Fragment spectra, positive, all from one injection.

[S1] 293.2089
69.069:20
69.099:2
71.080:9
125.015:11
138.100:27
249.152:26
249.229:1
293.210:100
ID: Ion formula C16H30NaO3+; adduct and structure open. This ion alone may not settle the call. Observed at 977 s.
Fragment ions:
  69.069 C5H9+
  293.210 C16H30NaO3+ precursor

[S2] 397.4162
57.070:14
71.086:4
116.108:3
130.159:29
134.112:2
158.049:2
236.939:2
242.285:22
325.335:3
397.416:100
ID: Ion C25H53N2O+, likely [M+H]+ of C25H52N2O; structure open. Observed at 985 s.
Possible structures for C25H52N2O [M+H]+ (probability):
  CCCCCCCCCCCCCCCCNC(=O)NCCCCCCCC (in silico) 21%
  1,1,3-tris(2-ethylhexyl)urea, CCCCC(CC)CNC(=O)N(CC(CC)CCCC)CC(CC)CCCC 4%
  not listed 75%
Fragment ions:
  57.070 C4H9+
  71.086 C5H11+
  116.108 C6H14NO+
  130.159 C8H20N+
  242.285 C16H36N+
  397.416 C25H53N2O+ precursor

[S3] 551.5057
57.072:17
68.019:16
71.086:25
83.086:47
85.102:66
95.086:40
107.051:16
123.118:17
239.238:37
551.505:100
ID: Ion formula C35H67O4+; adduct and structure open. Observed at 986 s.
Fragment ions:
  57.072 C4H9+
  71.086 C5H11+
  83.086 C6H11+
  85.102 C6H13+
  95.086 C7H11+
  107.051 C7H7O+
  123.118 C9H15+
  239.238 C16H31O+
  551.505 C35H67O4+ precursor

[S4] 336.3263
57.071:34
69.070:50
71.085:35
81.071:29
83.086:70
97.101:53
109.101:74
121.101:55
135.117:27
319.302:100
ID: Tentative composition C22H42NO+. Observed at 1010 s.
Fragment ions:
  57.071 C4H9+
  69.070 C5H9+
  71.085 C5H11+
  81.071 C6H9+
  83.086 C6H11+
  97.101 C7H13+
  109.101 C8H13+
  121.101 C9H13+
  135.117 C10H15+
  319.302 C22H39O+ (loss of NH3)

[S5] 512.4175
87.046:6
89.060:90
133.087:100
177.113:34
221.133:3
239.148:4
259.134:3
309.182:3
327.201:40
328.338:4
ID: Ion C26H58NO8+, likely [M+NH4]+ of C26H54O8; structure open. Observed at 1038 s.
Possible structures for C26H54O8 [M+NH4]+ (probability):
  Dodecylheptaglycol, CCCCCCCCCCCCOCCOCCOCCOCCOCCOCCOCCO 30%
  CCCCCCCCCCC(C)OCCOCCOCCOCCOCCOCCOCCO (in silico) 5%
  not listed 65%
Fragment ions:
  89.060 C4H9O2+
  133.087 C6H13O3+
  177.113 C8H17O4+
  239.148 C10H23O6+
  327.201 C14H31O8+

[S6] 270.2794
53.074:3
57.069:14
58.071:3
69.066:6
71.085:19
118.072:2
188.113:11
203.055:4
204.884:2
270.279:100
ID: Ion formula C17H36NO+; adduct and structure open. Observed at 1042 s.
Fragment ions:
  57.069 C4H9+
  71.085 C5H11+
  270.279 C17H36NO+ precursor

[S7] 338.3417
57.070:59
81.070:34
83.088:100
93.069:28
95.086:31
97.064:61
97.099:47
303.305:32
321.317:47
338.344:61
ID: Ion formula C22H44NO+; adduct and structure open. Observed at 1044 s.
Fragment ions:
  57.070 C4H9+
  81.070 C6H9+
  83.088 C6H11+
  93.069 C7H9+
  95.086 C7H11+
  97.064 C6H9O+
  303.305 C22H39+ (loss of H2O + NH3)
  321.317 C22H41O+ (loss of NH3)
  338.344 C22H44NO+ precursor

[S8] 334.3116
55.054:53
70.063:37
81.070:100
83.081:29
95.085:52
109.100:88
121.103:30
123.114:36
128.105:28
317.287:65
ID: Ion formula C22H40NO+; adduct and structure open. Observed at 1053 s.
Fragment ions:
  55.054 C4H7+
  81.070 C6H9+
  95.085 C7H11+
  109.100 C8H13+
  121.103 C9H13+
  317.287 C22H37O+ (loss of NH3)

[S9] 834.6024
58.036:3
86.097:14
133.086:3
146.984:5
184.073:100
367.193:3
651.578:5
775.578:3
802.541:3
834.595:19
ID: [M+H]+ of PC 40:6, C48H84NO8P. Observed at 1057 s.
Fragment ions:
  86.097 C5H12N+
  146.984 C4H4O4P+
  184.073 C5H15NO4P+
  834.595 C48H85NO8P+ precursor

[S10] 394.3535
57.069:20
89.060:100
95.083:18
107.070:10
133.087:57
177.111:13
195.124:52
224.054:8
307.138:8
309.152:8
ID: Ion C21H48NO5+, likely [M+NH4]+ of C21H44O5; structure open. Observed at 1061 s.
Possible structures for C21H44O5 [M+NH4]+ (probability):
  2-[2-[2-(2-tridecoxyethoxy)ethoxy]ethoxy]ethanol, CCCCCCCCCCCCCOCCOCCOCCOCCO 13%
  2-[2-[2-(2-tridecan-7-yloxyethoxy)ethoxy]ethoxy]ethanol, CCCCCCC(CCCCCC)OCCOCCOCCOCCO 6%
  CCCCCCCCCCCC(C)OCCOCCOCCOCCO (in silico) 4%
  not listed 77%
Fragment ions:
  57.069 C4H9+
  107.070 C4H11O3+
  195.124 C8H19O5+

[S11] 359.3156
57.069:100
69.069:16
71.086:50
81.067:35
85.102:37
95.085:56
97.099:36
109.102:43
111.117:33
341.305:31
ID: [M+H]+ of C21H42O4. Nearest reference: MG 18:0; the fit is partial. The spectrum gives chain length, not branching or attachment site. Compound class: monoacylglycerol. Observed at 1076 s.
Fragment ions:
  57.069 C4H9+
  69.069 C5H9+
  71.086 C5H11+
  85.102 C6H13+
  95.085 C7H11+
  109.102 C8H13+
  111.117 C8H15+
  341.305 C21H41O3+ (loss of H2O)

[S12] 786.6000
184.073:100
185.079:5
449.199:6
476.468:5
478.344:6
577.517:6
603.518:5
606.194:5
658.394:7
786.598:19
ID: Fragments are those of a phosphatidylcholine. Mass fits PC 36:2, C44H84NO8P, as [M+H]+. Only the total of carbons and double bonds is known. Observed at 1078 s.
Fragment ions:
  184.073 C5H15NO4P+
  786.598 C44H85NO8P+ precursor

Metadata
Mass spectrometer: 6545 Q-TOF LC/MS
Sample: run type: blank
Dataset: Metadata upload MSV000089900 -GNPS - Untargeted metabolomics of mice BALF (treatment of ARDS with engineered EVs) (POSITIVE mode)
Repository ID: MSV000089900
